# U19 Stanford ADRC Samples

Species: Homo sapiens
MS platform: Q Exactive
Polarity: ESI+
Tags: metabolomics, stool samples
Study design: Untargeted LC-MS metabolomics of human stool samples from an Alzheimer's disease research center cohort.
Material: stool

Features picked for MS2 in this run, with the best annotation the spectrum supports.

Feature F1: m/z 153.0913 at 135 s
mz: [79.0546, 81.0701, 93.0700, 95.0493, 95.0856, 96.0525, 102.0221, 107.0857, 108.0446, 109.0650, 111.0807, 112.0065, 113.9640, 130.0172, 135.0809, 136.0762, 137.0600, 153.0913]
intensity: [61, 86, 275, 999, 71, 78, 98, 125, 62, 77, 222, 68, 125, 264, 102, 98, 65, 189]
annotation: ["C6H7+ loss of C3H6O2", "C6H9+ loss of C3H4O2", "C7H9+ loss of C2H4O2", "C6H7O+ loss of C3H6O", "C7H11+ loss of C2H2O2", null, null, "C8H11+ loss of CH2O2", null, "C7H9O+ loss of C2H4O", "C7H11O+ loss of C2H2O", null, null, null, "C9H11O+ loss of H2O", null, "C8H9O2+ loss of CH4", "C9H13O2+ precursor"]
Call: Likely formula C9H12O2 ([M+H]+, ion C9H13O2+).

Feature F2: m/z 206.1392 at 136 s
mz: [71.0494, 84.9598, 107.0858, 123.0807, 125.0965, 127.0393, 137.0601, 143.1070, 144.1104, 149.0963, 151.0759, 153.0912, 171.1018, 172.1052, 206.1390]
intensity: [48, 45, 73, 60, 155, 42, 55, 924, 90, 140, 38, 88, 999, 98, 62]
annotation: ["C4H7O+", null, "C8H11+ loss of CH9NO4", "C8H11O+ loss of CH9NO3", "C8H13O+ loss of CH7NO3", null, null, "C8H15O2+ loss of CH5NO2", null, null, null, "C9H13O2+ loss of 2 H2O + NH3", "C9H15O3+ loss of H2O + NH3", null, "C9H20NO4+ precursor"]
Call: Likely formula C9H16O4 ([M+NH4]+, ion C9H20NO4+).

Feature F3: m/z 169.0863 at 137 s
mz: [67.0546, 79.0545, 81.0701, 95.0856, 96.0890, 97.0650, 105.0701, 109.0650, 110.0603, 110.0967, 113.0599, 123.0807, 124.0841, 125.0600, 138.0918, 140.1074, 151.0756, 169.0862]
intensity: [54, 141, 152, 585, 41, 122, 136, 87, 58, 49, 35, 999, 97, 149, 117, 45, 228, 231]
annotation: ["C5H7+", "C6H7+ loss of C3H6O3", "C6H9+ loss of C3H4O3", "C7H11+ loss of C2H2O3", null, "C6H9O+ loss of C3H4O2", "C8H9+ loss of CH2O2 + H2O", "C7H9O+ loss of C2H4O2", null, null, null, "C8H11O+ loss of CH2O2", null, "C7H9O2+ loss of C2H4O", null, null, "C9H11O2+ loss of H2O", "C9H13O3+ precursor"]
Call: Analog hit: Terrein | CCCC1CC(=O)C(=O)C1=O | [M+H]+ | delta +14.0157 | +CH2. That gives C9H12O3 ([M+H]+). Treat the relationship as a lead only.

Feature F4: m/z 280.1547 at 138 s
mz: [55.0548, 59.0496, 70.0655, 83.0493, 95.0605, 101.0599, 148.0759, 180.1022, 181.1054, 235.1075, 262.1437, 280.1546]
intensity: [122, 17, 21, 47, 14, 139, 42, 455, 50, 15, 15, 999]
annotation: ["C4H7+", null, "C4H8N+", "C5H7O+", null, "C5H9O2+", "C9H10NO+", "C10H14NO2+", null, null, null, "C15H22NO4+ precursor"]
Call: Tentative composition C15H22NO4+.

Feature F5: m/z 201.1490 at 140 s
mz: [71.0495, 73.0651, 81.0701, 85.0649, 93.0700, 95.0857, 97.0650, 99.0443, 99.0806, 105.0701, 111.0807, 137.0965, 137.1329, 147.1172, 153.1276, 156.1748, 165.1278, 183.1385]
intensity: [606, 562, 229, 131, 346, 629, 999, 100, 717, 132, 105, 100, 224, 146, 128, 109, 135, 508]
annotation: ["C4H7O+", "C4H9O+", "C6H9+", "C5H9O+", "C7H9+", "C7H11+", "C6H9O+", "C5H7O2+", "C6H11O+", "C8H9+ loss of C3H12O3", "C7H11O+ loss of C4H10O2", "C9H13O+ loss of C2H8O2", "C10H17+ loss of CH2O2 + H2O", "C11H15+ loss of 3 H2O", "C10H17O+ loss of CH4O2", null, "C11H17O+ loss of 2 H2O", "C11H19O2+ loss of H2O"]
Call: Composition C11H21O3+; not identified further.

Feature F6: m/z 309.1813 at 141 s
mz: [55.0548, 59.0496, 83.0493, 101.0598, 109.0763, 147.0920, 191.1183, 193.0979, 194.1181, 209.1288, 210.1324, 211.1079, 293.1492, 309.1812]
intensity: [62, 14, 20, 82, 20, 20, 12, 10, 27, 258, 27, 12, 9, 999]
annotation: ["C4H7+", "C3H7O+", "C5H7O+", "C5H9O2+", "C6H9N2+", "C9H11N2+", "C11H15N2O+", null, "C11H16NO2+", "C11H17N2O2+", null, "C10H15N2O3+ loss of C6H10O", null, "C16H25N2O4+ precursor"]
Call: Tentative composition C16H25N2O4+.

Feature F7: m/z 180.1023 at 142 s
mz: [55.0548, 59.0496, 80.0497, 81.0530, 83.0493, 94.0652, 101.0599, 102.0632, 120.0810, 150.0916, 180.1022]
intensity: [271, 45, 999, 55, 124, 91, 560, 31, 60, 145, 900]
annotation: ["C4H7+", "C3H7O+", "C5H6N+", null, "C5H7O+ loss of C5H7NO", "C6H8N+ loss of C4H6O2", "C5H9O2+ loss of C5H5N", null, "C8H10N+ loss of C2H4O2", "C9H12NO+ loss of CH2O", "C10H14NO2+ precursor"]
Call: Composition C10H14NO2+; not identified further.
Candidates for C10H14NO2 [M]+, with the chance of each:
carboxybutylpyridinium, O=C(O)CCCC[n+]1ccccc1, p=0.15
other, p=0.85

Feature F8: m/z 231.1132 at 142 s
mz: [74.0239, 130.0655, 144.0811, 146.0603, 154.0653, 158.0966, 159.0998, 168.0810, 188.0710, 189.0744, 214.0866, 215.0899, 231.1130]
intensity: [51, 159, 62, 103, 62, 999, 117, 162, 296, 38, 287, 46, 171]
annotation: ["C2H4NO2+", "C9H8N+ indolylmethyl (quinolinium)", "C10H10N+ loss of C3H5NO2", "C9H8NO+ loss of C4H7NO", "C11H8N+ loss of C2H7NO2", "C11H12N+ loss of C2H3NO2", null, "C12H10N+ loss of CH5NO2", "C11H10NO2+ loss of C2H5N", null, "C13H12NO2+ loss of NH3", null, "C13H15N2O2+ precursor"]
Call: C13H14N2O2, seen as [M+H]+. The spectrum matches Tetrahydroharman-3-carboxylic acid, CC1NC(C(=O)O)Cc2c1[nH]c1ccccc21 (MSI level 2). Isomers are not excluded. Belongs to Alkaloids and derivatives > Harmala alkaloids.

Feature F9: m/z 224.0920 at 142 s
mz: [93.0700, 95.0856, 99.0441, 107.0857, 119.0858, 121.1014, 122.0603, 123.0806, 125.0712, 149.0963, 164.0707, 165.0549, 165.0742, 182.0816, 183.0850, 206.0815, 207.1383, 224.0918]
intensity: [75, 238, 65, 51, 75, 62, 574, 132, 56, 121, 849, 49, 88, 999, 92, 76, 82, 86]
annotation: ["C7H9+", "C7H11+", "C5H7O2+", "C8H11+", "C9H11+", "C9H13+", "C7H8NO+", "C8H11O+", null, "C10H13O+ loss of CHNO3", "C9H10NO2+ loss of C2H4O2", "C9H9O3+ loss of C2H5NO", null, "C9H12NO3+ loss of C2H2O", null, "C11H12NO3+ loss of H2O", null, "C11H14NO4+ precursor"]
Call: Composition C11H14NO4+; not identified further.

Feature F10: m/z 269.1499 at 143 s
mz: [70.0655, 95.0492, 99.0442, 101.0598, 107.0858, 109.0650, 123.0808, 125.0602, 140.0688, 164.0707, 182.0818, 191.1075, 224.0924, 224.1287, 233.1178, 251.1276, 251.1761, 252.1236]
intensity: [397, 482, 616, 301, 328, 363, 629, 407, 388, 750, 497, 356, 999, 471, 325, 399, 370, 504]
annotation: ["C4H8N+", "C6H7O+", "C5H7O2+", "C5H9O2+", "C8H11+", "C7H9O+", "C8H11O+", "C7H9O2+", null, "C9H10NO2+", "C9H12NO3+ loss of C4H9NO", "C12H15O2+ loss of CH6N2O2", "C11H14NO4+ loss of C2H7N", "C12H18NO3+ loss of CH3NO", null, null, null, "C13H18NO4+ loss of NH3"]
Call: Tentative composition C13H21N2O4+.

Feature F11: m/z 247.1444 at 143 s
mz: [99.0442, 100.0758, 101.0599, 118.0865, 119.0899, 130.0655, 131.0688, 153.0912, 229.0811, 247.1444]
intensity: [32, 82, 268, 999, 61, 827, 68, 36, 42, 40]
annotation: [null, "C5H10NO+", "C5H9O2+", "C5H12NO2+", null, "C9H8N+", null, null, null, "C14H19N2O2+ precursor"]
Call: Composition C14H19N2O2+; not identified further.

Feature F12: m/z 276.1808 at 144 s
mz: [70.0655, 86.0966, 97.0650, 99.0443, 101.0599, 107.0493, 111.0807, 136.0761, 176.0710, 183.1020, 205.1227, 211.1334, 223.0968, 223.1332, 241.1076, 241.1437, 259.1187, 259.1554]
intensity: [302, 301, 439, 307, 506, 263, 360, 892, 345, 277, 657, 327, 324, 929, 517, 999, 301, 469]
annotation: [null, null, "C6H9O+", "C5H7O2+", "C5H9O2+", "C7H7O+", "C7H11O+", null, null, "C10H15O3+ loss of C3H11NO2", "C13H17O2+ loss of H9NO3", "C12H19O3+ loss of CH7NO2", null, "C13H19O3+ loss of 2 H2O + NH3", null, "C13H21O4+ loss of H2O + NH3", null, "C13H23O5+ loss of NH3"]
Call: Composition C13H26NO5+; not identified further.
